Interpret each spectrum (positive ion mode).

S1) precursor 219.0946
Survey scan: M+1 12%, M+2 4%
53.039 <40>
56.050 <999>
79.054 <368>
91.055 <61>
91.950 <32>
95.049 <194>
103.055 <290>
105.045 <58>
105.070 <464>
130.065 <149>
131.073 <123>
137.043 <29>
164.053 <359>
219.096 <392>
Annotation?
C12H15N2S+; most likely C12H14N2S as [M+H]+. No structure assigned. Likely class: Benzene and substituted derivatives. Estimated probability 0.96. tR 73 s. CE 53.
Peaks:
- 219.096 C12H15N2S+ (precursor)
- 164.053 C9H10NS+
- 131.073 C9H9N+•
- 130.065 C9H8N+
- 105.070 C8H9+
- 105.045 C6H5N2+
- 103.055 C8H7+
- 91.055 C7H7+
- 79.054 C6H7+
- 56.050 C3H6N+
Structure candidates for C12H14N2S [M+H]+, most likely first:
- C#CCNC(=S)Nc1c(C)cccc1C (in silico): 13%
- something else: 87%

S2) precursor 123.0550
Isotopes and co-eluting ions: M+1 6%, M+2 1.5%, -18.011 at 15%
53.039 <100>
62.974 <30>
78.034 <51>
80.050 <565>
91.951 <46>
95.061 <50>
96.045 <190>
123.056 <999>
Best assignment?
[M+H]+ of C6H6N2O: Nicotinamide, NC(=O)c1cccnc1. Likely class: Pyridines and derivatives. Estimated probability 0.91. tR 73 s. CE 53.
Peaks:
- 123.056 C6H7N2O+ (precursor)
- 96.045 C5H6NO+
- 95.061 C5H7N2+
- 80.050 C5H6N+
- 78.034 C5H4N+
- 53.039 C4H5+
Structure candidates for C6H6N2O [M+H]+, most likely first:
- Nicotinamide, NC(=O)c1cccnc1: 91%
- something else: 9%

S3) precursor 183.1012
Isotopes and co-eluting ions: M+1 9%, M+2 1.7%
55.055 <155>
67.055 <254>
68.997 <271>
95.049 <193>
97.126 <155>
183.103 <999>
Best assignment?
Composition C10H15O3+; not identified further. Estimated probability 0.99. tR 77 s. CE 53.
Peaks:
- 183.103 C10H15O3+ (precursor)
- 95.049 C6H7O+
- 68.997 C3HO2+
- 67.055 C5H7+
- 55.055 C4H7+
Structure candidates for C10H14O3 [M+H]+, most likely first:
- 4-hydroxy-6-pentylpyran-2-one, CCCCCc1cc(O)cc(=O)o1: 21%
- 2-oxabicyclo[2.2.1]hept-5-en-4-yl 2-methylpropanoate, CC(C)C(=O)OC12C=CC(C1)OC2: 4%
- something else: 75%

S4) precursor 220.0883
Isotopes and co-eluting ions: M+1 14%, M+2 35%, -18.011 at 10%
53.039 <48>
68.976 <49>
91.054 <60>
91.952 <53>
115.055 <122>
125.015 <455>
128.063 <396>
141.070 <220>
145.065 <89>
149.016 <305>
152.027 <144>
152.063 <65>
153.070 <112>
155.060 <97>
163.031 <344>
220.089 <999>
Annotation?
Composition C13H15ClN+; not identified further. Likely class: Benzene and substituted derivatives. Estimated probability 0.98. tR 80 s. CE 53.
Peaks:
- 220.089 C13H15ClN+ (precursor)
- 163.031 C10H8Cl+
- 152.027 C8H7ClN+
- 149.016 C9H6Cl+
- 141.070 C11H9+
- 128.063 C10H8+•
- 125.015 C7H6Cl+
- 115.055 C9H7+
- 91.054 C7H7+
- 53.039 C4H5+

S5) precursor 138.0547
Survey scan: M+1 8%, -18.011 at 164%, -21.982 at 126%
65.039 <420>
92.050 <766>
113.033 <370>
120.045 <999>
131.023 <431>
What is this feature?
Composition C7H8NO2+; not identified further. Estimated probability 1.00. tR 80 s. CE 53.
Peaks:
- 120.045 C7H6NO+
- 92.050 C6H6N+
- 65.039 C5H5+

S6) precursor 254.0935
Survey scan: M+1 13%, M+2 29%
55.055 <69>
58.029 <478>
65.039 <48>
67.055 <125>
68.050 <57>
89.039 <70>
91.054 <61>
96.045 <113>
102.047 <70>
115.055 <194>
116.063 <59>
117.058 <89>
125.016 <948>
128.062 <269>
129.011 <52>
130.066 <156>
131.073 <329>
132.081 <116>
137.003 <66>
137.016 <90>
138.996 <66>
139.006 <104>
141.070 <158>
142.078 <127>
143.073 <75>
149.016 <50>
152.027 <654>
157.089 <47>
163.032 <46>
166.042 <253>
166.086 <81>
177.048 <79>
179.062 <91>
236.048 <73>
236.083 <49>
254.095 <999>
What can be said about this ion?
C13H17ClNO2+; most likely C13H16ClNO2 as [M+H]+. No structure assigned. Estimated probability 0.93. tR 83 s. CE 53.
Peaks:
- 254.095 C13H17ClNO2+ (precursor)
- 179.062 C11H12Cl+
- 177.048 C11H10Cl+
- 166.086 C9H12NO2+
- 166.042 C9H9ClN+
- 163.032 C10H8Cl+
- 152.027 C8H7ClN+
- 149.016 C9H6Cl+
- 142.078 C11H10+•
- 141.070 C11H9+
- 137.016 C8H6Cl+
- 132.081 C9H10N+
- 131.073 C9H9N+•
- 130.066 C9H8N+
- 129.011 C6H6ClO+
- 128.062 C10H8+•
- 125.016 C7H6Cl+
- 115.055 C9H7+
- 96.045 C5H6NO+
- 91.054 C7H7+
- 89.039 C7H5+
- 68.050 C4H6N+
- 67.055 C5H7+
- 65.039 C5H5+
- 58.029 C2H4NO+
- 55.055 C4H7+
Structure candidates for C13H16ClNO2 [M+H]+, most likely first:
- Cyclohexanone, 2-(2-chlorophenyl)-6-hydroxy-2-(methylamino), CNC1(c2ccccc2Cl)CCCC(O)C1=O: 12%
- something else: 88%

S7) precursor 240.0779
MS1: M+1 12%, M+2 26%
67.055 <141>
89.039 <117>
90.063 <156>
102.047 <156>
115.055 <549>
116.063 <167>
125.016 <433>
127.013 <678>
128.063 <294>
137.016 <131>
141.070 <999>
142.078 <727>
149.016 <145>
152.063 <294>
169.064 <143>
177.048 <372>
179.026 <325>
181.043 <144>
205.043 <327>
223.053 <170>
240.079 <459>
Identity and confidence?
Composition C12H15ClNO2+; not identified further. Likely class: Benzene and substituted derivatives. Estimated probability 0.99. tR 90 s. CE 53.
Peaks:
- 240.079 C12H15ClNO2+ (precursor)
- 223.053 C12H12ClO2+
- 179.026 C10H8ClO+
- 177.048 C11H10Cl+
- 152.063 C12H8+•
- 149.016 C9H6Cl+
- 142.078 C11H10+•
- 141.070 C11H9+
- 137.016 C8H6Cl+
- 128.063 C10H8+•
- 125.016 C7H6Cl+
- 116.063 C9H8+•
- 115.055 C9H7+
- 102.047 C8H6+•
- 89.039 C7H5+
- 67.055 C5H7+

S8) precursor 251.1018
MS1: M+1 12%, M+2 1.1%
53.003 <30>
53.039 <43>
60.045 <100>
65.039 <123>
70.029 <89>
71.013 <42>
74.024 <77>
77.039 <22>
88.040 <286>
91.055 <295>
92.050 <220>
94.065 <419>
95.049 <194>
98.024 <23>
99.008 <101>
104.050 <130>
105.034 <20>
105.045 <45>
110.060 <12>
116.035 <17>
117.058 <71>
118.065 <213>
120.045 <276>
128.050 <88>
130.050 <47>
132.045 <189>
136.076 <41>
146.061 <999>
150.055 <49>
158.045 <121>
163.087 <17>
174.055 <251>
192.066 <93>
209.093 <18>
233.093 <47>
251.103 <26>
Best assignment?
[M+H]+ of C12H14N2O4; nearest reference CC(=O)NC(CC(=O)c1ccccc1N)C(=O)O, or a close isomer. tR 93 s. CE 53.
Peaks:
- 251.103 C12H15N2O4+ (precursor)
- 233.093 C12H13N2O3+
- 209.093 C10H13N2O3+
- 192.066 C10H10NO3+
- 174.055 C10H8NO2+
- 163.087 C9H11N2O+
- 158.045 C6H8NO4+
- 150.055 C8H8NO2+
- 146.061 C9H8NO+
- 136.076 C8H10NO+
- 132.045 C8H6NO+
- 130.050 C5H8NO3+
- 120.045 C7H6NO+
- 116.035 C4H6NO3+
- 104.050 C7H6N+
- 99.008 C4H3O3+
- 98.024 C4H4NO2+
- 95.049 C6H7O+
- 94.065 C6H8N+
- 91.055 C7H7+
- 88.040 C3H6NO2+
- 74.024 C2H4NO2+
- 70.029 C3H4NO+
- 60.045 C2H6NO+

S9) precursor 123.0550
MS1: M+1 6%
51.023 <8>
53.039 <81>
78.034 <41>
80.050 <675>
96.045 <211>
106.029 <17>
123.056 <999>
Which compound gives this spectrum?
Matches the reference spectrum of Nicotinamide. Formula C6H6N2O, ion [M+H]+, structure NC(=O)c1cccnc1. (Pyridines and derivatives). tR 96 s. CE 53.
Peaks:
- 123.056 C6H7N2O+ (precursor)
- 106.029 C6H4NO+
- 96.045 C5H6NO+
- 80.050 C5H6N+
- 78.034 C5H4N+
- 53.039 C4H5+

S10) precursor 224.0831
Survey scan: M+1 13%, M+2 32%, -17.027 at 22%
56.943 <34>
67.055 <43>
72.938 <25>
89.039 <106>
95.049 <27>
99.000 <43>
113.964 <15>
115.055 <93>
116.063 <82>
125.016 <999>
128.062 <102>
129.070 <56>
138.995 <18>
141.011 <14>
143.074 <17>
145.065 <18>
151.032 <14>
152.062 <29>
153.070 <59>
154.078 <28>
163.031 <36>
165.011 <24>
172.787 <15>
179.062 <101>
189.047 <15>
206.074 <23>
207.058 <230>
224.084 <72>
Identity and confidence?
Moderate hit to Norketamine, NC1(c2ccccc2Cl)CCCCC1=O; C12H14ClNO as [M+H]+. The formula is firmer than the structure. tR 102 s. CE 53.
Peaks:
- 224.084 C12H15ClNO+ (precursor)
- 207.058 C12H12ClO+
- 206.074 C12H13ClN+
- 189.047 C12H10Cl+
- 179.062 C11H12Cl+
- 165.011 C9H6ClO+
- 163.031 C10H8Cl+
- 151.032 C9H8Cl+
- 141.011 C7H6ClO+
- 138.995 C7H4ClO+
- 129.070 C10H9+
- 128.062 C10H8+•
- 125.016 C7H6Cl+
- 115.055 C9H7+
- 95.049 C6H7O+
- 67.055 C5H7+

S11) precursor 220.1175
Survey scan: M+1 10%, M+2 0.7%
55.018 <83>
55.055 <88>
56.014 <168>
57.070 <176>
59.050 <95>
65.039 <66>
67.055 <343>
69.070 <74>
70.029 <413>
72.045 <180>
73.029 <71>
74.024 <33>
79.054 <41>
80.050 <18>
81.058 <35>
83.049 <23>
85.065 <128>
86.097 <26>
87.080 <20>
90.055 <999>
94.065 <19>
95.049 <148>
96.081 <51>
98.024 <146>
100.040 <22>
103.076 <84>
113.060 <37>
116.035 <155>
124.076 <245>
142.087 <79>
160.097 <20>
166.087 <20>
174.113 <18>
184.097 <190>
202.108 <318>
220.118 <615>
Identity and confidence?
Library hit: pantothenic acid; C9H17NO5; [M+H]+; CC(C)(CO)C(O)C(O)=NCCC(=O)O. Belongs to Organic oxygen compounds > Organooxygen compounds. tR 106 s. CE 53.
Peaks:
- 220.118 C9H18NO5+ (precursor)
- 202.108 C9H16NO4+
- 184.097 C9H14NO3+
- 142.087 C7H12NO2+
- 124.076 C7H10NO+
- 116.035 C4H6NO3+ from *C(O)=NCCC(=O)O
- 113.060 C6H9O2+
- 103.076 C5H11O2+ from *C(O)C(C)(C)CO
- 100.040 C4H6NO2+
- 98.024 C4H4NO2+
- 96.081 C6H10N+
- 95.049 C6H7O+
- 90.055 C3H8NO2+
- 87.080 C5H11O+
- 86.097 C5H12N+
- 85.065 C5H9O+
- 83.049 C5H7O+
- 79.054 C6H7+
- 74.024 C2H4NO2+
- 73.029 C3H5O2+
- 72.045 C3H6NO+
- 70.029 C3H4NO+
- 69.070 C5H9+
- 67.055 C5H7+
- 65.039 C5H5+
- 59.050 C3H7O+
- 57.070 C4H9+
- 56.014 C2H2NO+
- 55.055 C4H7+
- 55.018 C3H3O+

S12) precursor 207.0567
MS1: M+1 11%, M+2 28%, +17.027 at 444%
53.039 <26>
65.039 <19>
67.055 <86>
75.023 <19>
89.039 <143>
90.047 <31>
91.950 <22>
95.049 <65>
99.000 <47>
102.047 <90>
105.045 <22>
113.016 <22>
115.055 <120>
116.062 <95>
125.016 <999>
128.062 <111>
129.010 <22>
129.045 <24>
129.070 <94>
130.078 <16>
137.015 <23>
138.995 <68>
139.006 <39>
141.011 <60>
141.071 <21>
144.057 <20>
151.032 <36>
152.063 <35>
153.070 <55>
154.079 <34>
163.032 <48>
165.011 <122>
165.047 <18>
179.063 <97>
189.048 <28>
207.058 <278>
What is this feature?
Composition C12H12ClO+; not identified further. Estimated probability 0.99. tR 106 s. CE 53.
Peaks:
- 207.058 C12H12ClO+ (precursor)
- 179.063 C11H12Cl+
- 165.011 C9H6ClO+
- 163.032 C10H8Cl+
- 153.070 C12H9+
- 141.011 C7H6ClO+
- 138.995 C7H4ClO+
- 129.070 C10H9+
- 128.062 C10H8+•
- 125.016 C7H6Cl+
- 115.055 C9H7+
- 99.000 C5H4Cl+
- 95.049 C6H7O+
- 89.039 C7H5+
- 67.055 C5H7+
Structure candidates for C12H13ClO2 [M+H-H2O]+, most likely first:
- 2-(2-chlorophenyl)-2-hydroxycyclohexan-1-one, O=C1CCCCC1(O)c1ccccc1Cl: 15%
- something else: 85%

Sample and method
Sample origin: Rattus norvegicus
Instrument: Thermo Q Exactive Orbitrap
Study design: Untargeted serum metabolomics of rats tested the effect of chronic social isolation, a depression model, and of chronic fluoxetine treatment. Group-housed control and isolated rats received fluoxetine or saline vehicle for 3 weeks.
This injection: material: serum; treatment: fluoxetine; dose: 15 mg/kg/day; time: 3 weeks treatment; health: chronic social isolation (depression model)
Project: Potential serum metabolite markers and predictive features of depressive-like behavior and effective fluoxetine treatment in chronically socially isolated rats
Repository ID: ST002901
